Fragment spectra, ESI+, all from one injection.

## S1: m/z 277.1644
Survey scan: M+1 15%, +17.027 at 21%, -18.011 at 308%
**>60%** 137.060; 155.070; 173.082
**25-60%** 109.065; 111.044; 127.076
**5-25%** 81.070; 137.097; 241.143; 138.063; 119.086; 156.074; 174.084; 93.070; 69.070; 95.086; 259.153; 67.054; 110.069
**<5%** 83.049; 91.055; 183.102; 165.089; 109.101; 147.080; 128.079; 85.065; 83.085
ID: The ion is C13H25O6+. This ion alone may not settle the call. (p = 0.97). It comes off at 181 s. Collision energy 20.
Peak assignments: 259.153: C13H23O5+; 241.143: C13H21O4+; 183.102: C10H15O3+; 173.082: C8H13O4+; 137.097: C9H13O+; 137.060: C8H9O2+; 127.076: C7H11O2+; 119.086: C9H11+; 111.044: C6H7O2+; 109.065: C7H9O+; 95.086: C7H11+; 93.070: C7H9+; 91.055: C7H7+; 83.049: C5H7O+; 81.070: C6H9+; 69.070: C5H9+; 67.054: C5H7+

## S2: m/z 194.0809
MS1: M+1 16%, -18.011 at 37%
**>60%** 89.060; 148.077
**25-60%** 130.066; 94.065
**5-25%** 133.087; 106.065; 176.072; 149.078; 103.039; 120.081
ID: Likely formula C10H11NO3 ([M+H]+, ion C10H12NO3+). (p = 0.97). It comes off at 184 s. Collision energy 20.
Ranked candidates for C10H11NO3 [M+H]+: 36% 4-(2-aminophenyl)-4-oxobutanoic acid, Nc1ccccc1C(=O)CCC(=O)O; 9% 4-Anilino-4-oxobutanoic acid, O=C(O)CCC(=O)Nc1ccccc1; 55% something else
Peak assignments: 176.072: C10H10NO2+; 148.077: C9H10NO+; 130.066: C9H8N+; 120.081: C8H10N+; 106.065: C7H8N+; 103.039: C4H7O3+; 94.065: C6H8N+; 89.060: C4H9O2+

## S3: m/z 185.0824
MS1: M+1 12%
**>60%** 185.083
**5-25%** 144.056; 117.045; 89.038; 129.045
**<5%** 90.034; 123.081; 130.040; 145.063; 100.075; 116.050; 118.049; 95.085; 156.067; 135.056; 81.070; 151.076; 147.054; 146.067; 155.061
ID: The ion is C10H9N4+. Class: Diazanaphthalenes. (p = 0.97). It comes off at 186 s. Collision energy 20.
Peak assignments: 185.083: precursor; 144.056: C8H6N3+; 130.040: C7H4N3+; 129.045: C8H5N2+; 117.045: C7H5N2+; 116.050: C8H6N+; 90.034: C6H4N+; 89.038: C7H5+

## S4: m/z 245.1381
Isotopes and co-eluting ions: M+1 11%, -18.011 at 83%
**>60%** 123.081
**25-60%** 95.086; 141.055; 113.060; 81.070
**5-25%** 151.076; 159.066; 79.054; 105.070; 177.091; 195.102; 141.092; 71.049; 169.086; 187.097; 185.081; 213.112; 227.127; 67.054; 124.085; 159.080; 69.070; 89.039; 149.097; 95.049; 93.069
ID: The ion is C12H21O5+. (p = 1.00). It comes off at 187 s. Collision energy 20.
Peak assignments: 227.127: C12H19O4+; 213.112: C11H17O4+; 195.102: C11H15O3+; 187.097: C9H15O4+; 185.081: C9H13O4+; 177.091: C11H13O2+; 169.086: C9H13O3+; 159.080: C11H11O+; 159.066: C7H11O4+; 151.076: C9H11O2+; 149.097: C10H13O+; 141.092: C8H13O2+; 141.055: C7H9O3+; 123.081: C8H11O+; 113.060: C6H9O2+; 105.070: C8H9+; 95.086: C7H11+; 95.049: C6H7O+; 93.069: C7H9+; 89.039: C7H5+; 81.070: C6H9+; 79.054: C6H7+; 71.049: C4H7O+; 69.070: C5H9+; 67.054: C5H7+

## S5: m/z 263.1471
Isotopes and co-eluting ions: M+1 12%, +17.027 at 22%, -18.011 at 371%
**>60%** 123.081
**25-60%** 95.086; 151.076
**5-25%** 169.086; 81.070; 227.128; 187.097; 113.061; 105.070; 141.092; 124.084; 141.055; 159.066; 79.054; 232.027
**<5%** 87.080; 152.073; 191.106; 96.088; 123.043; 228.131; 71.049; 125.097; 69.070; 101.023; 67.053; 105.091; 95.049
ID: Likely formula C12H22O6 ([M+H]+, ion C12H23O6+). (p = 0.97). It comes off at 187 s. Collision energy 20.
Peak assignments: 227.128: C12H19O4+; 187.097: C9H15O4+; 169.086: C9H13O3+; 159.066: C7H11O4+; 151.076: C9H11O2+; 141.092: C8H13O2+; 141.055: C7H9O3+; 123.081: C8H11O+; 113.061: C6H9O2+; 105.070: C8H9+; 95.086: C7H11+; 87.080: C5H11O+; 81.070: C6H9+; 79.054: C6H7+

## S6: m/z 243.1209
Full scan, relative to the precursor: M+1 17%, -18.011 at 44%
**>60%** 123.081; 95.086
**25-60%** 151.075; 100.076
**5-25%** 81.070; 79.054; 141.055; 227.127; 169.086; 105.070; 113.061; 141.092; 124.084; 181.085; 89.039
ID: The ion is C12H19O5+. (p = 0.99). It comes off at 200 s. Collision energy 20.
Peak assignments: 181.085: C10H13O3+; 169.086: C9H13O3+; 151.075: C9H11O2+; 141.092: C8H13O2+; 141.055: C7H9O3+; 123.081: C8H11O+; 113.061: C6H9O2+; 105.070: C8H9+; 95.086: C7H11+; 89.039: C7H5+; 81.070: C6H9+; 79.054: C6H7+

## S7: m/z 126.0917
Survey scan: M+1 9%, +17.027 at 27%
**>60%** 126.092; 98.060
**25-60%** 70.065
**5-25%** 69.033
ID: The ion is C7H12NO+. May be an in-source fragment. (p = 1.00). It comes off at 202 s. Collision energy 20.
Peak assignments: 126.092: precursor; 98.060: C5H8NO+; 70.065: C4H8N+; 69.033: C4H5O+

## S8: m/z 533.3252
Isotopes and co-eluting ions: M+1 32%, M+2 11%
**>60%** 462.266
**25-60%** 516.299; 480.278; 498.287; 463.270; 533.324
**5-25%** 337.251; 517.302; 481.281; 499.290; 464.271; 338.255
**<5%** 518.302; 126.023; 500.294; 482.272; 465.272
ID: [M+NH4]+ of C26H45NO7S. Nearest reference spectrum Taurocholic acid, CC(CCC(O)=NCCS(=O)(=O)O)C1CCC2C3C(O)CC4CC(O)CCC4(C)C3CC(O)C12C; the fit is partial, so an isomer is as likely. Belongs to Steroids and steroid derivatives. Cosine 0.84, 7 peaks. It comes off at 205 s. Collision energy 20.
Peak assignments: 533.324: precursor; 516.299: C26H46NO7S+; 480.278: C26H42NO5S+; 462.266: C26H40NO4S+

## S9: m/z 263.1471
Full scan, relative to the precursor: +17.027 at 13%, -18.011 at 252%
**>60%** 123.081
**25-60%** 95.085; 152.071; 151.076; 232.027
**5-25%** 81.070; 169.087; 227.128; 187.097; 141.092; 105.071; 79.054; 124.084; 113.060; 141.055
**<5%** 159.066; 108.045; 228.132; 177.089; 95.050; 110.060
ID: Likely formula C12H22O6 ([M+H]+, ion C12H23O6+). (p = 0.95). It comes off at 217 s. Collision energy 20.
Peak assignments: 227.128: C12H19O4+; 187.097: C9H15O4+; 169.087: C9H13O3+; 159.066: C7H11O4+; 151.076: C9H11O2+; 141.092: C8H13O2+; 141.055: C7H9O3+; 123.081: C8H11O+; 113.060: C6H9O2+; 105.071: C8H9+; 95.085: C7H11+; 81.070: C6H9+; 79.054: C6H7+

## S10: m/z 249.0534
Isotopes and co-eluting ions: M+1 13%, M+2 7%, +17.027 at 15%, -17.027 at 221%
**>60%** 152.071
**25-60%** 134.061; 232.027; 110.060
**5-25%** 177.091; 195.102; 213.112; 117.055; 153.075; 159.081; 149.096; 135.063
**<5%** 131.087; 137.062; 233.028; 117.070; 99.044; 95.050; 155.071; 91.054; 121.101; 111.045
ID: Best structure, with high confidence: Paracetamol sulfate, CC(=O)Nc1ccc(OS(=O)(=O)O)cc1 (C8H9NO5S, [M+NH4]+). Class: Organic sulfuric acids and derivatives. (p = 0.92). It comes off at 228 s. Collision energy 20.
Ranked candidates for C8H9NO5S [M+NH4]+: 92% Paracetamol sulfate, CC(=O)Nc1ccc(OS(=O)(=O)O)cc1; 8% something else
Peak assignments: 232.027: C8H10NO5S+; 152.071: C8H10NO2+ (piece *Oc1ccc(NC(C)=O)cc1); 137.062: C5H13O2S+; 134.061: C8H8NO+ (piece *c1ccc(NC(C)=O)cc1); 117.055: C5H9O3+; 110.060: C6H8NO+

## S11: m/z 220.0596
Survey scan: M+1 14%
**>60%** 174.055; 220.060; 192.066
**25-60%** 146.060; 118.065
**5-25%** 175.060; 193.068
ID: The ion is C11H10NO4+. Class: Quinolines and derivatives. (p = 1.00). It comes off at 231 s. Collision energy 20.
Peak assignments: 220.060: precursor; 192.066: C10H10NO3+; 174.055: C10H8NO2+; 146.060: C9H8NO+; 118.065: C8H8N+

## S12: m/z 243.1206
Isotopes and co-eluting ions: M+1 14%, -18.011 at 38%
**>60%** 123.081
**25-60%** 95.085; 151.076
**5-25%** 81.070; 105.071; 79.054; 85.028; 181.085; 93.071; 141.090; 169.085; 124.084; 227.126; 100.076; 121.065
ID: The ion is C12H19O5+. (p = 0.99). It comes off at 237 s. Collision energy 20.
Peak assignments: 181.085: C10H13O3+; 169.085: C9H13O3+; 151.076: C9H11O2+; 141.090: C8H13O2+; 123.081: C8H11O+; 121.065: C8H9O+; 105.071: C8H9+; 95.085: C7H11+; 93.071: C7H9+; 85.028: C4H5O2+; 81.070: C6H9+; 79.054: C6H7+

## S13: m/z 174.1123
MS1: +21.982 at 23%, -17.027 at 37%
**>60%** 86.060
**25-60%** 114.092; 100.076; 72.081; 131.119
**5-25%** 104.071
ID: Likely formula C8H15NO3 ([M+H]+, ion C8H16NO3+). (p = 0.91). It comes off at 239 s. Collision energy 20.
Peak assignments: 114.092: C6H12NO+; 104.071: C4H10NO2+; 100.076: C5H10NO+; 86.060: C4H8NO+; 72.081: C4H10N+

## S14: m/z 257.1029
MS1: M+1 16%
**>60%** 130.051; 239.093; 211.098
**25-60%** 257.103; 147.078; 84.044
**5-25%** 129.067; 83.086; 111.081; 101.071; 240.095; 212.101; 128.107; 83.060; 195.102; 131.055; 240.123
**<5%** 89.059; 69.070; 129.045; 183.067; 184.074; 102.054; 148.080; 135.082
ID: Likely formula C13H12N4O2 ([M+H]+, ion C13H13N4O2+). (p = 0.87). It comes off at 240 s. Collision energy 20.
Peak assignments: 257.103: precursor; 239.093: C13H11N4O+; 211.098: C12H11N4+; 129.067: C5H9N2O2+; 84.044: C4H6NO+; 83.060: C4H7N2+; 69.070: C5H9+

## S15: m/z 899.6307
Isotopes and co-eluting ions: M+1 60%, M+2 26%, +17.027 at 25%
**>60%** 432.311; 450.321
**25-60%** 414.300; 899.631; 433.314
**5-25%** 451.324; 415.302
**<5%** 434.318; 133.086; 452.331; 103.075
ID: The ion is C52H87N2O10+. Class: Steroids and steroid derivatives. (p = 1.00). It comes off at 249 s. Collision energy 20.
Peak assignments: 899.631: precursor; 432.311: C26H42NO4+; 414.300: C26H40NO3+

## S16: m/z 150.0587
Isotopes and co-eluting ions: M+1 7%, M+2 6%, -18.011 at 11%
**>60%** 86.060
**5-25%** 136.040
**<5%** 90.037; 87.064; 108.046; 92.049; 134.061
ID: Likely formula C5H11NO2S ([M+H]+, ion C5H12NO2S+). (p = 0.99). It comes off at 263 s. Collision energy 20.
Peak assignments: 108.046: C3H10NOS+; 90.037: C3H8NS+; 86.060: C4H8NO+

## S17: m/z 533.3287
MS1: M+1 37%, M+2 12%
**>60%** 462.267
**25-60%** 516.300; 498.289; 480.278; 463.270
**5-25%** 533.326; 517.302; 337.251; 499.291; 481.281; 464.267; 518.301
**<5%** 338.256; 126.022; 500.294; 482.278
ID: [M+NH4]+ of C26H45NO7S. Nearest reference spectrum Taurocholic acid, CC12CCC(O)CC1CC(O)C1C2CC(O)C2(C)C(C(C)CCC(O)=NCCS(=O)(=O)O)CCC12; the fit is partial, so an isomer is as likely. Compound class: Lipids and lipid-like molecules / Steroids and steroid derivatives. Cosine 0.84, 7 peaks. It comes off at 278 s. Collision energy 20.
Peak assignments: 533.326: precursor; 516.300: C26H46NO7S+; 498.289: C26H44NO6S+; 480.278: C26H42NO5S+; 462.267: C26H40NO4S+; 126.022: C2H8NO3S+

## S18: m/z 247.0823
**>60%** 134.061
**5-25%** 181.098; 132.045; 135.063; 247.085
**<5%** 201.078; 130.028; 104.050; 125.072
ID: Best formula C11H10N4O3 as [M+H]+; not identified further. It comes off at 279 s. Collision energy 20.
Peak assignments: 247.085: precursor; 201.078: C10H9N4O+; 134.061: C8H8NO+; 132.045: C8H6NO+

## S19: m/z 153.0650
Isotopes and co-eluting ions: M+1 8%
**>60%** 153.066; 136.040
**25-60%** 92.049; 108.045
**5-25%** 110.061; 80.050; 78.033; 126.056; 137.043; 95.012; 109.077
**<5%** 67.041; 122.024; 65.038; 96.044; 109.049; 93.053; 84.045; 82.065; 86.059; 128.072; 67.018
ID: The ion is C7H9N2O2+. Class: Pyridines and derivatives. (p = 1.00). It comes off at 284 s. Collision energy 20.
Peak assignments: 153.066: precursor; 136.040: C7H6NO2+; 126.056: C6H8NO2+; 122.024: C6H4NO2+; 110.061: C6H8NO+; 109.077: C6H9N2+; 108.045: C6H6NO+; 96.044: C5H6NO+; 95.012: C5H3O2+; 92.049: C6H6N+; 80.050: C5H6N+; 78.033: C5H4N+; 65.038: C5H5+

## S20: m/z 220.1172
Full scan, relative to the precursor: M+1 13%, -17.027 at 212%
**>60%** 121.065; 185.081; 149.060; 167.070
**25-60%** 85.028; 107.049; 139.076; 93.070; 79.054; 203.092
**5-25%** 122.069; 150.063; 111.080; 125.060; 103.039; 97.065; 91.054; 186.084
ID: Likely formula C9H14O5 ([M+NH4]+, ion C9H18NO5+). (p = 0.99). It comes off at 284 s. Collision energy 20.
Peak assignments: 203.092: C9H15O5+; 185.081: C9H13O4+; 167.070: C9H11O3+; 149.060: C9H9O2+; 139.076: C8H11O2+; 125.060: C7H9O2+; 121.065: C8H9O+; 111.080: C7H11O+; 107.049: C7H7O+; 103.039: C4H7O3+; 97.065: C6H9O+; 93.070: C7H9+; 91.054: C7H7+; 85.028: C4H5O2+; 79.054: C6H7+

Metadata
Sample origin: Homo sapiens
Acquired on: Bruker Impact II QqTOF
Sample metadata: clinical group: decompensated NAFLD-related cirrhosis; material: serum; method: HILIC; SeQuant ZIC-pHILIC Column; Bruker Impact II QqTOF; chromatography: HILIC; SeQuant ZIC-pHILIC Column
Dataset: Cirrhosis-related metabolomics study
